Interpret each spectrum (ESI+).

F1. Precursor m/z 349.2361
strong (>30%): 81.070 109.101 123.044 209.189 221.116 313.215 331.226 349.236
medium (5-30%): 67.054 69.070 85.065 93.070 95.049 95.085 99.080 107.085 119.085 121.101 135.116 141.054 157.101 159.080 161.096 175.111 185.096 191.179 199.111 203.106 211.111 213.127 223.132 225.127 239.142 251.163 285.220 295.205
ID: Ion C21H33O4+, likely [M+H]+ of C21H32O4; structure open. Class: Prenol lipids. Estimated probability 0.81. Elutes at 4.8 min.
Fragment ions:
  67.054: C5H7+
  69.070: C5H9+
  81.070: C6H9+
  85.065: C5H9O+
  93.070: C7H9+
  95.049: C6H7O+
  95.085: C7H11+
  99.080: C6H11O+
  107.085: C8H11+
  109.101: C8H13+
  119.085: C9H11+
  121.101: C9H13+
  123.044: C7H7O2+
  135.116: C10H15+
  141.054: C7H9O3+
  157.101: C12H13+
  159.080: C11H11O+
  161.096: C11H13O+
  175.111: C12H15O+
  185.096: C13H13O+
  191.179: C14H23+
  203.106: C13H15O2+
  209.189: C14H25O+
  221.116: C13H17O3+
  223.132: C13H19O3+
  251.163: C15H23O3+
  285.220: C20H29O+
  295.205: C21H27O+
  313.215: C21H29O2+
  331.226: C21H31O3+
  349.236: C21H33O4+ (precursor)

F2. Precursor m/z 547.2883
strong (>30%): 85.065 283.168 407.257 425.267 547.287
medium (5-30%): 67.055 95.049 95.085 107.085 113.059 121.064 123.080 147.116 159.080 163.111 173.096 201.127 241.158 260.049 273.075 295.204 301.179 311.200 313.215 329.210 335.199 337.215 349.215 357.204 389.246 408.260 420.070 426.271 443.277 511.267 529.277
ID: Best ion formula, uncertain: C30H43O9+. Estimated probability 0.59. Elutes at 4.8 min.
Fragment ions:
  67.055: C5H7+
  85.065: C5H9O+
  95.049: C6H7O+
  95.085: C7H11+
  107.085: C8H11+
  113.059: C6H9O2+
  121.064: C8H9O+
  123.080: C8H11O+
  147.116: C11H15+
  159.080: C11H11O+
  163.111: C11H15O+
  173.096: C12H13O+
  201.127: C14H17O+
  241.158: C17H21O+
  273.075: C15H13O5+
  283.168: C19H23O2+
  295.204: C21H27O+
  301.179: C19H25O3+
  311.200: C21H27O2+
  313.215: C21H29O2+
  329.210: C21H29O3+
  335.199: C23H27O2+
  337.215: C23H29O2+
  349.215: C24H29O2+
  357.204: C22H29O4+
  389.246: C27H33O2+
  407.257: C27H35O3+
  425.267: C27H37O4+
  443.277: C27H39O5+
  511.267: C30H39O7+
  529.277: C30H41O8+
  547.287: C30H43O9+ (precursor)

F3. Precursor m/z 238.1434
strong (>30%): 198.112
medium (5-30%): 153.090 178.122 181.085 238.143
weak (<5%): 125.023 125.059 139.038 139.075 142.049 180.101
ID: Composition C13H20NO3+; not identified further. Estimated probability 1.00. Elutes at 4.9 min.
Fragment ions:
  125.023: C6H5O3+
  142.049: C6H8NO3+
  153.090: C9H13O2+
  178.122: C11H16NO+
  181.085: C10H13O3+
  198.112: C10H16NO3+
  238.143: C13H20NO3+ (precursor)

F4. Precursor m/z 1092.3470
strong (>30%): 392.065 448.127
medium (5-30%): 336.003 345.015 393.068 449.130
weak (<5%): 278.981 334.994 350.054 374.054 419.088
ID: Unknown. Elutes at 4.9 min.

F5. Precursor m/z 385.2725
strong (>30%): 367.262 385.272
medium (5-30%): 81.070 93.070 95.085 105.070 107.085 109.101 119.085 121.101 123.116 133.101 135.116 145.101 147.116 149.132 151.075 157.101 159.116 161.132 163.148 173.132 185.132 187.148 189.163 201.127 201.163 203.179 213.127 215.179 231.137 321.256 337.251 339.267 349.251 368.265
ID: Composition C25H37O3+; not identified further. Estimated probability 1.00. Elutes at 4.9 min.
Fragment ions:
  81.070: C6H9+
  93.070: C7H9+
  95.085: C7H11+
  105.070: C8H9+
  107.085: C8H11+
  109.101: C8H13+
  119.085: C9H11+
  121.101: C9H13+
  123.116: C9H15+
  133.101: C10H13+
  135.116: C10H15+
  145.101: C11H13+
  147.116: C11H15+
  149.132: C11H17+
  151.075: C9H11O2+
  157.101: C12H13+
  159.116: C12H15+
  161.132: C12H17+
  163.148: C12H19+
  173.132: C13H17+
  185.132: C14H17+
  187.148: C14H19+
  189.163: C14H21+
  201.127: C14H17O+
  201.163: C15H21+
  203.179: C15H23+
  213.127: C15H17O+
  215.179: C16H23+
  231.137: C15H19O2+
  321.256: C24H33+
  337.251: C24H33O+
  339.267: C24H35O+
  349.251: C25H33O+
  367.262: C25H35O2+
  385.272: C25H37O3+ (precursor)

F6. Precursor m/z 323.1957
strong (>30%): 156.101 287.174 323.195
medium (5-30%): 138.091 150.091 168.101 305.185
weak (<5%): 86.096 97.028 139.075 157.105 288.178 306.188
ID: Best ion formula, uncertain: C17H27N2O4+. Estimated probability 0.82. Elutes at 4.9 min.
Fragment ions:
  138.091: C8H12NO+
  150.091: C9H12NO+
  156.101: C8H14NO2+
  168.101: C9H14NO2+
  287.174: C17H23N2O2+
  305.185: C17H25N2O3+
  323.195: C17H27N2O4+ (precursor)

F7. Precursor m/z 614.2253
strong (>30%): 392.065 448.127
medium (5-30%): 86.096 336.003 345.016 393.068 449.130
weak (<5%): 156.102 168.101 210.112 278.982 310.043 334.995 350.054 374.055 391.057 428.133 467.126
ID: No confident match or formula. Elutes at 4.9 min.

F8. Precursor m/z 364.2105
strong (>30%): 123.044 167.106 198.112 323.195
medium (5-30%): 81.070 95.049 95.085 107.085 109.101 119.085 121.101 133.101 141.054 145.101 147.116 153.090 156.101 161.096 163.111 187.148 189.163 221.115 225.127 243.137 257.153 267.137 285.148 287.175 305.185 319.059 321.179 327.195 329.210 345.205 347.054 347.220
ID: Composition C20H30NO5+; not identified further. Estimated probability 0.90. Elutes at 4.9 min.
Fragment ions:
  81.070: C6H9+
  95.049: C6H7O+
  95.085: C7H11+
  107.085: C8H11+
  109.101: C8H13+
  119.085: C9H11+
  121.101: C9H13+
  123.044: C7H7O2+
  133.101: C10H13+
  141.054: C7H9O3+
  145.101: C11H13+
  147.116: C11H15+
  153.090: C9H13O2+
  156.101: C8H14NO2+
  161.096: C11H13O+
  163.111: C11H15O+
  167.106: C10H15O2+
  187.148: C14H19+
  189.163: C14H21+
  198.112: C10H16NO3+
  243.137: C16H19O2+
  257.153: C17H21O2+
  267.137: C18H19O2+
  285.148: C18H21O3+

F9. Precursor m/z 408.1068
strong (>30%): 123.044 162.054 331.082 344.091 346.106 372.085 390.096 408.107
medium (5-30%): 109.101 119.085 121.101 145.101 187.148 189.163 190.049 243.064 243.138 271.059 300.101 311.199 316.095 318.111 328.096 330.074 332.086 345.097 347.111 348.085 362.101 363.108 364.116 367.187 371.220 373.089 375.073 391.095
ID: Ion C22H18NO7+, likely [M+H]+ of C22H17NO7; structure open. Estimated probability 0.88. Elutes at 4.9 min.
Fragment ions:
  119.085: C9H11+
  123.044: C7H7O2+
  162.054: C9H8NO2+
  190.049: C10H8NO3+
  243.064: C14H11O4+
  271.059: C15H11O5+
  300.101: C20H14NO2+
  316.095: C20H14NO3+
  318.111: C20H16NO3+
  328.096: C21H14NO3+
  330.074: C20H12NO4+
  331.082: C20H13NO4+•
  344.091: C21H14NO4+
  346.106: C21H16NO4+
  348.085: C20H14NO5+
  362.101: C21H16NO5+
  363.108: C21H17NO5+•
  364.116: C21H18NO5+
  372.085: C22H14NO5+
  390.096: C22H16NO6+
  408.107: C22H18NO7+ (precursor)

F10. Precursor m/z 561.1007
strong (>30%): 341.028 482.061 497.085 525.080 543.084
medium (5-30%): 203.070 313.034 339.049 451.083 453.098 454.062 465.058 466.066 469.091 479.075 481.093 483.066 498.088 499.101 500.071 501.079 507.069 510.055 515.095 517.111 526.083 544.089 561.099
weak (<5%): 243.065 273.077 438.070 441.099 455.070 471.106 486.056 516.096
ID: Ion C29H21O12+, likely [M+H]+ of C29H20O12; structure open. Estimated probability 0.95. Elutes at 5.0 min.
Fragment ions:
  203.070: C12H11O3+
  243.065: C14H11O4+
  313.034: C16H9O7+
  339.049: C18H11O7+
  341.028: C17H9O8+
  469.091: C27H17O8+
  471.106: C27H19O8+
  479.075: C28H15O8+
  482.061: C27H14O9+•
  497.085: C28H17O9+
  499.101: C28H19O9+
  500.071: C27H16O10+•
  501.079: C27H17O10+
  507.069: C29H15O9+
  515.095: C28H19O10+
  517.111: C28H21O10+
  525.080: C29H17O10+
  561.099: C29H21O12+ (precursor)

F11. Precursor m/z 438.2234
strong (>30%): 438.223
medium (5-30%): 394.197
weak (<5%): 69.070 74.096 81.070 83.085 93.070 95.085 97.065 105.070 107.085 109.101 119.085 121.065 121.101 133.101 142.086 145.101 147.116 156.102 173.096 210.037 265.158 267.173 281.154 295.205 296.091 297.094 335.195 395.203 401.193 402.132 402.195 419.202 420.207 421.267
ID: Ion C24H33NNaO5+, likely [M+Na]+ of C24H33NO5; structure open. Estimated probability 0.91. Elutes at 5.0 min.
Fragment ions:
  69.070: C5H9+
  74.096: C4H12N+
  81.070: C6H9+
  83.085: C6H11+
  93.070: C7H9+
  95.085: C7H11+
  97.065: C6H9O+
  105.070: C8H9+
  107.085: C8H11+
  109.101: C8H13+
  119.085: C9H11+
  121.065: C8H9O+
  121.101: C9H13+
  133.101: C10H13+
  142.086: C7H12NO2+
  145.101: C11H13+
  147.116: C11H15+
  156.102: C8H14NO2+
  173.096: C12H13O+
  210.037: C7H9NNaO5+
  265.158: C19H21O+
  267.173: C19H23O+
  281.154: C19H21O2+
  295.205: C21H27O+
  394.197: C22H29NNaO4+
  438.223: C24H33NNaO5+ (precursor)

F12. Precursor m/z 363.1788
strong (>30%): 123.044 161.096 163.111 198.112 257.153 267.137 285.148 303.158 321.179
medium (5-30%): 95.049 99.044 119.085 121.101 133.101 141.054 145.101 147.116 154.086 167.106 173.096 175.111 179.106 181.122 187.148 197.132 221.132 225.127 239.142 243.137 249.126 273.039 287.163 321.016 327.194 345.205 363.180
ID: Ion C20H27O6+, likely [M+H]+ of C20H26O6; structure open. Estimated probability 0.93. Elutes at 5.0 min.
Fragment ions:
  95.049: C6H7O+
  99.044: C5H7O2+
  119.085: C9H11+
  121.101: C9H13+
  123.044: C7H7O2+
  133.101: C10H13+
  141.054: C7H9O3+
  145.101: C11H13+
  147.116: C11H15+
  161.096: C11H13O+
  163.111: C11H15O+
  167.106: C10H15O2+
  173.096: C12H13O+
  175.111: C12H15O+
  179.106: C11H15O2+
  181.122: C11H17O2+
  187.148: C14H19+
  197.132: C15H17+
  221.132: C17H17+
  225.127: C16H17O+
  239.142: C17H19O+
  243.137: C16H19O2+
  249.126: C18H17O+
  257.153: C17H21O2+
  267.137: C18H19O2+
  285.148: C18H21O3+
  287.163: C18H23O3+
  303.158: C18H23O4+
  363.180: C20H27O6+ (precursor)

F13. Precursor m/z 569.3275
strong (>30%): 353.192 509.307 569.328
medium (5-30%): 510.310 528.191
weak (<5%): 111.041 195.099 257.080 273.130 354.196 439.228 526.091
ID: Ion C28H50NaO10+, likely [M+Na]+ of C28H50O10; structure open. Class: Prenol lipids. Estimated probability 0.99. Elutes at 5.0 min.
Fragment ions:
  353.192: C17H30NaO6+
  509.307: C26H46NaO8+
  569.328: C28H50NaO10+ (precursor)
Candidates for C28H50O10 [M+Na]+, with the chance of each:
  Cosmosporaside H, CC(=O)OC(CC(O)C(C)(O)CCC=C(C)C)C(C)=CCOC(C(O)CO)C(O)C(CO)OCC=C(C)C 18%
  none of these 82%

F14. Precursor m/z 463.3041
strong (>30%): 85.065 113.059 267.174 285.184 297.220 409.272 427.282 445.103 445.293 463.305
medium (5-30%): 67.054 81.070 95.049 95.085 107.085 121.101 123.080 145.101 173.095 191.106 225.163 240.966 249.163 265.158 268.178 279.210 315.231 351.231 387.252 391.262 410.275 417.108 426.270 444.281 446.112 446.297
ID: Composition C27H43O6+; not identified further. Class: Steroids and steroid derivatives. Estimated probability 1.00. Elutes at 5.0 min.
Fragment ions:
  67.054: C5H7+
  81.070: C6H9+
  85.065: C5H9O+
  95.049: C6H7O+
  95.085: C7H11+
  107.085: C8H11+
  113.059: C6H9O2+
  121.101: C9H13+
  123.080: C8H11O+
  145.101: C11H13+
  173.095: C12H13O+
  191.106: C12H15O2+
  225.163: C17H21+
  249.163: C19H21+
  285.184: C19H25O2+
  297.220: C21H29O+
  315.231: C21H31O2+
  351.231: C24H31O2+
  387.252: C24H35O4+
  391.262: C27H35O2+
  409.272: C27H37O3+
  427.282: C27H39O4+
  445.293: C27H41O5+
  463.305: C27H43O6+ (precursor)

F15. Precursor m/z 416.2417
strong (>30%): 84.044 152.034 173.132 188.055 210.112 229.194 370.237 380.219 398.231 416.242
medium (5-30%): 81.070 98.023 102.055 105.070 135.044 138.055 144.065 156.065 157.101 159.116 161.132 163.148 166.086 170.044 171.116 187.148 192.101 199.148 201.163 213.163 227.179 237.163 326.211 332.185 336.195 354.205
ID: Ion C24H34NO5+, likely [M+H]+ of C24H33NO5; structure open. Estimated probability 0.99. Elutes at 5.1 min.
Fragment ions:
  81.070: C6H9+
  84.044: C4H6NO+
  98.023: C4H4NO2+
  102.055: C4H8NO2+
  105.070: C8H9+
  135.044: C8H7O2+
  138.055: C7H8NO2+
  144.065: C6H10NO3+
  152.034: C7H6NO3+
  156.065: C7H10NO3+
  157.101: C12H13+
  159.116: C12H15+
  161.132: C12H17+
  163.148: C12H19+
  166.086: C9H12NO2+
  170.044: C7H8NO4+
  171.116: C13H15+
  173.132: C13H17+
  187.148: C14H19+
  188.055: C7H10NO5+
  192.101: C11H14NO2+
  199.148: C15H19+
  201.163: C15H21+
  210.112: C11H16NO3+
  213.163: C16H21+
  227.179: C17H23+
  229.194: C17H25+
  237.163: C18H21+
  326.211: C21H28NO2+
  332.185: C19H26NO4+
  336.195: C22H26NO2+
  354.205: C22H28NO3+
  370.237: C23H32NO3+
  398.231: C24H32NO4+
  416.242: C24H34NO5+ (precursor)

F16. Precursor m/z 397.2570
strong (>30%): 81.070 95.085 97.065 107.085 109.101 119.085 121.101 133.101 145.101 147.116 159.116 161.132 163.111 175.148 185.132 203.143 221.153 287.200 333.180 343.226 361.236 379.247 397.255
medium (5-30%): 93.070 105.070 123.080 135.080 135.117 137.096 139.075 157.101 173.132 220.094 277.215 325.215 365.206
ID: Composition C22H37O6+; not identified further. Estimated probability 0.95. Elutes at 5.1 min.
Fragment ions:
  81.070: C6H9+
  93.070: C7H9+
  95.085: C7H11+
  97.065: C6H9O+
  105.070: C8H9+
  107.085: C8H11+
  109.101: C8H13+
  119.085: C9H11+
  121.101: C9H13+
  123.080: C8H11O+
  133.101: C10H13+
  135.080: C9H11O+
  135.117: C10H15+
  137.096: C9H13O+
  139.075: C8H11O2+
  145.101: C11H13+
  147.116: C11H15+
  157.101: C12H13+
  159.116: C12H15+
  161.132: C12H17+
  163.111: C11H15O+
  173.132: C13H17+
  175.148: C13H19+
  185.132: C14H17+
  203.143: C14H19O+
  221.153: C14H21O2+
  277.215: C18H29O2+
  287.200: C19H27O2+
  325.215: C22H29O2+
  343.226: C22H31O3+
  361.236: C22H33O4+
  379.247: C22H35O5+
  397.255: C22H37O6+ (precursor)

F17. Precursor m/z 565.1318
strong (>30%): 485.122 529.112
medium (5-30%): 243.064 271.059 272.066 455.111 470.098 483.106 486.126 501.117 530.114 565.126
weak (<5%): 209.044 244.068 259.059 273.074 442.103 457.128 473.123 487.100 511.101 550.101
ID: Ion C29H25O12+, likely [M+H]+ of C29H24O12; structure open. Estimated probability 0.99. Elutes at 5.1 min.
Fragment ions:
  243.064: C14H11O4+
  271.059: C15H11O5+
  455.111: C27H19O7+
  483.106: C28H19O8+
  485.122: C28H21O8+
  487.100: C27H19O9+
  501.117: C28H21O9+
  529.112: C29H21O10+
Candidates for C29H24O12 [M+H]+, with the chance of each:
  COc1cc(O)c(C(=O)O)c(-c2c(C)cc(O)c(O)c2-c2c(O)c(O)cc(C)c2-c2cc(O)cc(O)c2C(=O)O)c1 (in silico) 13%
  none of these 87%

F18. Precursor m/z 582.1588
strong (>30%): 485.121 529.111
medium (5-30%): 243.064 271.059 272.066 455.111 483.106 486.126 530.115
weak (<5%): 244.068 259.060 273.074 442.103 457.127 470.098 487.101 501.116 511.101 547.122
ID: Ion C29H28NO12+, likely [M+NH4]+ of C29H24O12; structure open. Estimated probability 0.98. Elutes at 5.1 min.
Fragment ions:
  243.064: C14H11O4+
  271.059: C15H11O5+
  455.111: C27H19O7+
  483.106: C28H19O8+
  485.121: C28H21O8+
  501.116: C28H21O9+
  529.111: C29H21O10+

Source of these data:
Sample origin: Alternaria
Mass spectrometer: Q Exactive
Preparation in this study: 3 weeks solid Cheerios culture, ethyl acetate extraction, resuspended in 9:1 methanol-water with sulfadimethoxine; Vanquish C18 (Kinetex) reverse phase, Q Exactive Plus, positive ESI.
Extract: ethyl acetate
Material: fungal culture extract
Method: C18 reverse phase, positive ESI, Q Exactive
Time: 3 weeks
Project: Chemical and Genetic Fungal Diversity
Repository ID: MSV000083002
